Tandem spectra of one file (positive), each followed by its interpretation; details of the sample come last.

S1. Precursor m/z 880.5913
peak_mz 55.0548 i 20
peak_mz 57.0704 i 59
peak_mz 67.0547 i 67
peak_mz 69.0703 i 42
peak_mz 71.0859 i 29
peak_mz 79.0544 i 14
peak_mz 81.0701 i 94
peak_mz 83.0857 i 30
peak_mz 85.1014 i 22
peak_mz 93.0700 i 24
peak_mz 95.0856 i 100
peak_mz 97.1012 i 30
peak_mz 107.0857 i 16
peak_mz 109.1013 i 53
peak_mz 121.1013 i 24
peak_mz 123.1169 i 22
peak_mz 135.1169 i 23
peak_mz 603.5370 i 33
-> Fragments are those of a phosphatidylinositol. Mass fits PI 36:2, C45H83O13P, as [M+NH4]+. Observed at 491 s.
Peak assignments: 55.0548: C4H7+; 57.0704: C4H9+; 67.0547: C5H7+; 69.0703: C5H9+; 71.0859: C5H11+; 79.0544: C6H7+; 81.0701: C6H9+; 83.0857: C6H11+; 85.1014: C6H13+; 93.0700: C7H9+; 95.0856: C7H11+; 97.1012: C7H13+; 107.0857: C8H11+; 109.1013: C8H13+; 121.1013: C9H13+; 123.1169: C9H15+; 135.1169: C10H15+; 603.5370: C39H71O4+

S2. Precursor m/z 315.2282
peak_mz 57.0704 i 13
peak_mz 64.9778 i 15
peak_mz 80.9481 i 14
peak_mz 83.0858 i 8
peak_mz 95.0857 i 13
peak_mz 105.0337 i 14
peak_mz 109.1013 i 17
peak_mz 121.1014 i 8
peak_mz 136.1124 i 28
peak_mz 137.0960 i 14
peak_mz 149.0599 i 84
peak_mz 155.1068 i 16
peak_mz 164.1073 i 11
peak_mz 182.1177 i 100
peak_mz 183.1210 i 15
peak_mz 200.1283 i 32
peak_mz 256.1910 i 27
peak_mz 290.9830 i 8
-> C16H31N2O4+; most likely C16H27NO4 as [M+NH4]+. No structure assigned. Confidence 0.92. Observed at 295 s.
Peak assignments: 57.0704: C4H9+; 83.0858: C6H11+; 95.0857: C7H11+; 105.0337: C7H5O+; 109.1013: C8H13+; 121.1014: C9H13+; 136.1124: C9H14N+; 137.0960: C9H13O+; 149.0599: C9H9O2+; 155.1068: C9H15O2+; 164.1073: C10H14NO+; 182.1177: C10H16NO2+; 200.1283: C10H18NO3+; 256.1910: C14H26NO3+ (C2H5NO lost)

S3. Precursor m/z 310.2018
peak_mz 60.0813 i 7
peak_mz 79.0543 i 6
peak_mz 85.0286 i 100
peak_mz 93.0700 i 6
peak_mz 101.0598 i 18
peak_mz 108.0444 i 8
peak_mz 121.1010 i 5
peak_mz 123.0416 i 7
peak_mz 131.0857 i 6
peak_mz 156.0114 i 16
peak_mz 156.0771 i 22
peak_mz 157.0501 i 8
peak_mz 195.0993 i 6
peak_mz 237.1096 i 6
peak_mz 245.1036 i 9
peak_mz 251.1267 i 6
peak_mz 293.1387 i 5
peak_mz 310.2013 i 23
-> [M+H]+ of CAR 10:3, C17H27NO4 (rule-based lipid annotation). Observed at 187 s.
Peak assignments: 60.0813: C3H10N+; 79.0543: C6H7+; 85.0286: C4H5O2+; 93.0700: C7H9+; 101.0598: C5H9O2+; 108.0444: C6H6NO+; 121.1010: C9H13+; 131.0857: C10H11+; 157.0501: C7H9O4+; 310.2013: C17H28NO4+ (precursor)

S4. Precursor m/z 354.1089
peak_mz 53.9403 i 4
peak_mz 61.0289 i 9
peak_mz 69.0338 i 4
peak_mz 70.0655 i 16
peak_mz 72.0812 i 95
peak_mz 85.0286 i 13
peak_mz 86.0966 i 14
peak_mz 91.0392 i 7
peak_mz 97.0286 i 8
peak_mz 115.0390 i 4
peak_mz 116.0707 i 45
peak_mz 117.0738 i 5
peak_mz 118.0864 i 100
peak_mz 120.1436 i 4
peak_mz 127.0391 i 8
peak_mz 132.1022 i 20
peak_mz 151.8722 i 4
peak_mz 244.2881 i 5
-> Formula only (level 4): C18H15N3O5, [M+H]+. Observed at 19 s.
Peak assignments: 61.0289: C2H5O2+; 70.0655: C4H8N+; 85.0286: C4H5O2+; 91.0392: C3H7O3+; 97.0286: C5H5O2+; 115.0390: C5H7O3+; 127.0391: C6H7O3+

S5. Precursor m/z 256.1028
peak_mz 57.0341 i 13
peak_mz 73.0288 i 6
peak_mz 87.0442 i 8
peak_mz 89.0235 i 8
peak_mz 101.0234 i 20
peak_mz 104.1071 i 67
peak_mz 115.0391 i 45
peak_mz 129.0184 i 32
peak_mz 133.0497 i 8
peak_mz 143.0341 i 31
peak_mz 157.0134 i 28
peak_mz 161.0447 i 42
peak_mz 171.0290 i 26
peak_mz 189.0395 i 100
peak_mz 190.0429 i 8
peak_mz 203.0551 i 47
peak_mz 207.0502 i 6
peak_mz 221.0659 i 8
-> Composition C8H18NO8+; not identified further. Confidence 0.99. Observed at 19 s.
Peak assignments: 57.0341: C3H5O+; 73.0288: C3H5O2+; 87.0442: C4H7O2+; 89.0235: C3H5O3+; 101.0234: C4H5O3+; 115.0391: C5H7O3+; 129.0184: C5H5O4+; 133.0497: C5H9O4+; 143.0341: C6H7O4+; 157.0134: C6H5O5+ (C2H13NO3 lost); 161.0447: C6H9O5+ (C2H9NO3 lost); 171.0290: C7H7O5+ (CH11NO3 lost); 189.0395: C7H9O6+ (CH9NO2 lost); 203.0551: C8H11O6+ (2 H2O + NH3 lost); 207.0502: C7H11O7+ (CH7NO lost); 221.0659: C8H13O7+ (H2O + NH3 lost)

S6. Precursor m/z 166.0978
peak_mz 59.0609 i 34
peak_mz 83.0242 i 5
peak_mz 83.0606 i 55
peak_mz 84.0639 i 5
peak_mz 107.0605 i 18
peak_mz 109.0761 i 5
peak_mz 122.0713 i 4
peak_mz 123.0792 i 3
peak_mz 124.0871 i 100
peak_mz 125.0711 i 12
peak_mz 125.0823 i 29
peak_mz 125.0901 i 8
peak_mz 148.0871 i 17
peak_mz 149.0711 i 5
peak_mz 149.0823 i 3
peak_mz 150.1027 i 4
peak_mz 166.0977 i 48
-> C8H12N3O+; most likely C8H11N3O as [M+H]+. No structure assigned. Confidence 0.88. Observed at 487 s.
Peak assignments: 59.0609: C2H7N2+; 83.0242: C3H3N2O+ (C5H9N lost); 83.0606: C4H7N2+ (C4H5NO lost); 107.0605: C6H7N2+ (C2H5NO lost); 109.0761: C6H9N2+ (C2H3NO lost); 122.0713: C6H8N3+ (C2H4O lost); 124.0871: C6H10N3+ (C2H2O lost); 125.0711: C6H9N2O+ (C2H3N lost); 148.0871: C8H10N3+ (H2O lost); 149.0711: C8H9N2O+ (NH3 lost); 166.0977: C8H12N3O+ (precursor)
Chance of each structure for C8H11N3O [M+H]+: N-(2,5-dimethylpyrimidin-4-yl)acetamide, CC(=O)Nc1nc(C)ncc1C (in silico): 0.09; CC(=O)Nc1cnc(C)nc1C (in silico): 0.04; CC(=O)Nc1nc(C)cnc1C (in silico): 0.04; other: 0.83

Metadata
Organism or sample type: Homo sapiens
Mass spectrometer: Q Exactive
This injection: material: human milk
Tags: Human milk, Breastmilk
